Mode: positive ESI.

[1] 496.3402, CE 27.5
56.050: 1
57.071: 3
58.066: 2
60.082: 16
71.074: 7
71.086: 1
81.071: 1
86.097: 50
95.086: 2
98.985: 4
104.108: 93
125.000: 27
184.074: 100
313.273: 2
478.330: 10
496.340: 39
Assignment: Assigned ions: 478.330 C24H49NO6P+, 184.074 C5H15NO4P+, 125.000 C2H6O4P+, 104.108 C5H14NO+, 86.097 C5H12N+, 60.082 C3H10N+. LPC 16:0, C24H50NO7P, [M+H]+; lysophosphatidylcholine by its class-specific fragments.

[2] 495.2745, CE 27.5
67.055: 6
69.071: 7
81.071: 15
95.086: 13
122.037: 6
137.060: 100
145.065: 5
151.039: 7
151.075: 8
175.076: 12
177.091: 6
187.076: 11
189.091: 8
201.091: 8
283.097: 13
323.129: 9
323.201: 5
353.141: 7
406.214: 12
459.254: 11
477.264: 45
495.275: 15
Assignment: Ion formula C30H39O6+; adduct and structure open.

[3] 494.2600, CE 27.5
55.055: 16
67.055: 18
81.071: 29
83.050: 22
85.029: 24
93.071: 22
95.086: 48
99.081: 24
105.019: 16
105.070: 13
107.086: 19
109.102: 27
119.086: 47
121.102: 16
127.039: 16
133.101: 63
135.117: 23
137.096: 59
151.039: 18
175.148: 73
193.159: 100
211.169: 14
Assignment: Peaks explained: 193.159 C13H21O+, 175.148 C13H19+, 133.101 C10H13+. C22H40NO11+; most likely C22H36O11 as [M+NH4]+. No structure assigned.

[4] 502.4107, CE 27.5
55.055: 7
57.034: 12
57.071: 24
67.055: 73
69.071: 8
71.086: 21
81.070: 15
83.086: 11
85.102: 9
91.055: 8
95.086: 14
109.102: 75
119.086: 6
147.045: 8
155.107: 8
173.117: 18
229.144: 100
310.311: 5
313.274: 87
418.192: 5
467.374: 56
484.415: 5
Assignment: Assigned ions: 313.274 C19H37O3+, 229.144 C12H21O4+, 109.102 C8H13+, 67.055 C5H7+. Tentative composition C28H56NO6+.

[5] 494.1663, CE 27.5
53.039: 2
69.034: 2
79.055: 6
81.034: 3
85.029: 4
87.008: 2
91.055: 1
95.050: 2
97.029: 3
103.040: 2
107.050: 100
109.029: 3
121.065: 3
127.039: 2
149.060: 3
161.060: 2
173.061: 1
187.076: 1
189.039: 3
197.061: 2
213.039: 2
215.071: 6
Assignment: C23H28NO11+; most likely C23H24O11 as [M+NH4]+. No structure assigned. Class: Organooxygen compounds.
Ranked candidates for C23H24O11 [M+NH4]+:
- O=C(O)CC(=O)OCC1OC(Oc2ccccc2COC(=O)c2ccccc2)C(O)C(O)C1O (in silico) (16%)
- not listed (84%)

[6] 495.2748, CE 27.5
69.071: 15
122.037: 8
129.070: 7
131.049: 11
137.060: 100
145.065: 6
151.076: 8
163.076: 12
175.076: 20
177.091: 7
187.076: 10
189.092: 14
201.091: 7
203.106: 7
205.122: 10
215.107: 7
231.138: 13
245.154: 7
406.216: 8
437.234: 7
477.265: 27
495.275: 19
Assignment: Ion formula C30H39O6+; adduct and structure open.

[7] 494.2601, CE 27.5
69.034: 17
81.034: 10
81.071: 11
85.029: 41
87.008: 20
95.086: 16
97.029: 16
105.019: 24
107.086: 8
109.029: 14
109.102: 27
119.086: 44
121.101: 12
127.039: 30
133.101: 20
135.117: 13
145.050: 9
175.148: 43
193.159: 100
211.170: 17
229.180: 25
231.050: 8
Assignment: Main product ions: 193.159 C13H21O+, 119.086 C9H11+. C22H40NO11+; most likely C22H36O11 as [M+NH4]+. No structure assigned.

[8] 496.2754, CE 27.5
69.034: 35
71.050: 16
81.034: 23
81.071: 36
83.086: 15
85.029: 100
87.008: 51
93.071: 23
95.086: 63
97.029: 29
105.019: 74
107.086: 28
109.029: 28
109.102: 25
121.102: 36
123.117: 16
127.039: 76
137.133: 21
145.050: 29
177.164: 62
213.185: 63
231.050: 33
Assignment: C22H42NO11+; most likely C22H38O11 as [M+NH4]+. No structure assigned.

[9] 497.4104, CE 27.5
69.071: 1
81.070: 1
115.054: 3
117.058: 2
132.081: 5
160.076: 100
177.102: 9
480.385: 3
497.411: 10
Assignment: Fragments: 177.102 C10H13N2O+, 160.076 C10H10NO+, 132.081 C9H10N+. Ion formula C32H53N2O2+; adduct and structure open. Class: Indoles and derivatives.

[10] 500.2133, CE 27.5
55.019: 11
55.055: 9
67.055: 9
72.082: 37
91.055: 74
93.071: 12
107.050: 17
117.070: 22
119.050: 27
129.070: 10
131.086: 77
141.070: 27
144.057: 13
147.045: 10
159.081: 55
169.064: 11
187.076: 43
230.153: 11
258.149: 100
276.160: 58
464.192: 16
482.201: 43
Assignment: Ion formula C23H34NO11+; adduct and structure open.

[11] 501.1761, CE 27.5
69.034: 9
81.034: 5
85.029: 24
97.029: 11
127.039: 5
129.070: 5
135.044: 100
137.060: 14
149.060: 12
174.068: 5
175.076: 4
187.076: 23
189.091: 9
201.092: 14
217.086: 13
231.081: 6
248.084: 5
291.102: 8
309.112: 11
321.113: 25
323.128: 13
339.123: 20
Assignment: Main product ions: 339.123 C20H19O5+, 321.113 C20H17O4+, 201.092 C13H13O2+, 187.076 C12H11O2+, 135.044 C8H7O2+, 85.029 C4H5O2+. Ion formula C26H29O10+; adduct and structure open.

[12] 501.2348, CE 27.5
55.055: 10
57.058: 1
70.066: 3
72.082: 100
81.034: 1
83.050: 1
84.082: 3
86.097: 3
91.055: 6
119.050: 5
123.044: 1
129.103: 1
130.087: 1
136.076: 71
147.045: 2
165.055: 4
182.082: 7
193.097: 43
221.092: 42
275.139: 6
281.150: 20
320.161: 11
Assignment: C25H33N4O7+; most likely C25H32N4O7 as [M+H]+. No structure assigned.
Ranked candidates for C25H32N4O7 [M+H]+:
- CC(C)C(NC(=O)C(Cc1ccc(O)cc1)NC(=O)CN)C(=O)NC(Cc1ccc(O)cc1)C(=O)O (in silico) (22%)
- not listed (78%)

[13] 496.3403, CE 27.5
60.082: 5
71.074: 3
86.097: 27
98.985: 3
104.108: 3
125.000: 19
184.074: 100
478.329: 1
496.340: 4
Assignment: Fragment formulas: 184.074 C5H15NO4P+, 125.000 C2H6O4P+, 86.097 C5H12N+. LPC 16:0, C24H50NO7P, [M+H]+; lysophosphatidylcholine by its class-specific fragments.

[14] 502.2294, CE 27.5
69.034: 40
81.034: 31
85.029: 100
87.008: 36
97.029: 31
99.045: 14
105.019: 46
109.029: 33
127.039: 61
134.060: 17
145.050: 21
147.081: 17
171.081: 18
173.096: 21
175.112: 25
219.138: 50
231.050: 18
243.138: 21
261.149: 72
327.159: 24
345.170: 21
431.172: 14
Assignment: C23H36NO11+; most likely C23H32O11 as [M+NH4]+. No structure assigned.

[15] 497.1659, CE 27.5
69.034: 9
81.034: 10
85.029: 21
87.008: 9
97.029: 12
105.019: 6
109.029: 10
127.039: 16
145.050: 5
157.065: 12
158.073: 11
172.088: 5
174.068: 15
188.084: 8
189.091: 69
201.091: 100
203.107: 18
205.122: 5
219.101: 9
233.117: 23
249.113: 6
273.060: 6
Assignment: Ion formula C23H29O12+; adduct and structure open.

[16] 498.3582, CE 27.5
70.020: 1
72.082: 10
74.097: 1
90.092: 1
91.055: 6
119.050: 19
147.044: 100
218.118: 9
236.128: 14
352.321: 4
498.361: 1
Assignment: Fragments: 236.128 C13H18NO3+, 147.044 C9H7O2+, 119.050 C8H7O+. Tentative composition C31H48NO4+. Class: Cinnamic acids and derivatives.

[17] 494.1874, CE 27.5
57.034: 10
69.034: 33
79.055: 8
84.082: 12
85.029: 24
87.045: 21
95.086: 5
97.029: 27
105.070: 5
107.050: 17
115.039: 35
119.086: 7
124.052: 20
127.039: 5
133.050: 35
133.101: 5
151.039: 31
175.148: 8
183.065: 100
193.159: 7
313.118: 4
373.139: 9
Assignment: Ion formula C20H32NO13+; adduct and structure open. Class: Tannins.

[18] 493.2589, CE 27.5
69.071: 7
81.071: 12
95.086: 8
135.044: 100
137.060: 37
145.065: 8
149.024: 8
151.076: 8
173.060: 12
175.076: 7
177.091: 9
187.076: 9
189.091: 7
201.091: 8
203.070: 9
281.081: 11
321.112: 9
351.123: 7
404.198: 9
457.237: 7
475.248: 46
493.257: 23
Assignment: Ion formula C30H37O6+; adduct and structure open. Class: Furanoid lignans.

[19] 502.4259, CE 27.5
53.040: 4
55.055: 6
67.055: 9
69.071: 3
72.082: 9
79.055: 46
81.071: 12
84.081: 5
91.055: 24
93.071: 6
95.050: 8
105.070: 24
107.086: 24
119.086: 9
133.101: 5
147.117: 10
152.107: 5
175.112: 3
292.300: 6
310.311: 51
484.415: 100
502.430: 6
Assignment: Fragment formulas: 484.415 C32H54NO2+, 310.311 C20H40NO+, 105.070 C8H9+, 79.055 C6H7+. Ion formula C32H56NO3+; adduct and structure open.

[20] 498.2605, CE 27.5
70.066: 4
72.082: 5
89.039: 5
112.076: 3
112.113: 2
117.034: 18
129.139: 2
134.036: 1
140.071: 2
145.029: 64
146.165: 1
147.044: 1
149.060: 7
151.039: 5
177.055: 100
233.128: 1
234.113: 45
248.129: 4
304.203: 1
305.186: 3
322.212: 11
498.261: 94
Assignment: C27H35N3O6, [M+H]+: Di-feruloyl-spermidine or an isomer (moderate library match). O=C(C=Cc1ccc(O)c(OC)c1)NCCCNCCCCNC(=O)C=Cc1ccc(O)c(OC)c1. Class: Benzenoids > Phenols. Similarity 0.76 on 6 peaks.

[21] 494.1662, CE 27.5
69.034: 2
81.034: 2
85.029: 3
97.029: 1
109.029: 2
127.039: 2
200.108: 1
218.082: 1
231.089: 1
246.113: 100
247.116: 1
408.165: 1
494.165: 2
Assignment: Tentative composition C23H28NO11+.

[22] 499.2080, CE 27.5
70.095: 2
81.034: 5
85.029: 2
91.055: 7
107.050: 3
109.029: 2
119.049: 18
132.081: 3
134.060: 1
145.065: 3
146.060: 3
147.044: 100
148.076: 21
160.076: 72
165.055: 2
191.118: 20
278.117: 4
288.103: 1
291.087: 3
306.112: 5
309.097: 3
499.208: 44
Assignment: Main product ions: 160.076 C10H10NO+, 148.076 C9H10NO+, 147.044 C9H7O2+. C26H31N2O8+; most likely C26H30N2O8 as [M+H]+. No structure assigned.
Ranked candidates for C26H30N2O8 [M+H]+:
- CNCCc1c[nH]c2ccc(OC3OC(COC(=O)C=Cc4ccc(O)cc4)C(O)C(O)C3O)cc12 (in silico) (19%)
- not listed (81%)

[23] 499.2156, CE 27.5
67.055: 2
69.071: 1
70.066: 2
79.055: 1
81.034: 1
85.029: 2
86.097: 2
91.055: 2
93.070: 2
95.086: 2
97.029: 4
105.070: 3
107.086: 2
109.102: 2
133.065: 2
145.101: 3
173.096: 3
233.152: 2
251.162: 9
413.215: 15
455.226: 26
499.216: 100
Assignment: Main product ions: 455.226 C21H36NaO9+, 413.215 C19H34NaO8+, 251.162 C13H24NaO3+. C22H36NaO11+; most likely C22H36O11 as [M+Na]+. No structure assigned.

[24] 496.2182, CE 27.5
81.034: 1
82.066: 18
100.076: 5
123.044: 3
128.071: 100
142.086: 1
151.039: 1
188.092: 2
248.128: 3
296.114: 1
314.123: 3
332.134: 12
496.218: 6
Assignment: Main product ions: 128.071 C6H10NO2+, 82.066 C5H8N+. Ion formula C24H34NO10+; adduct and structure open.

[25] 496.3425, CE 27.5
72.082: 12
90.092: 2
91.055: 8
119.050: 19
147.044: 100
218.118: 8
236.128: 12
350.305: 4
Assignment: Fragments: 236.128 C13H18NO3+, 147.044 C9H7O2+, 119.050 C8H7O+, 72.082 C4H10N+. C31H46NO4+; most likely C31H45NO4 as [M+H]+. No structure assigned.

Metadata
Source given for the study: Zanthoxylum armatum
Acquired on: Q Exactive
Title: Reference metabolome of Zanthoxylum armatum, several tissues, redundant spectra removed
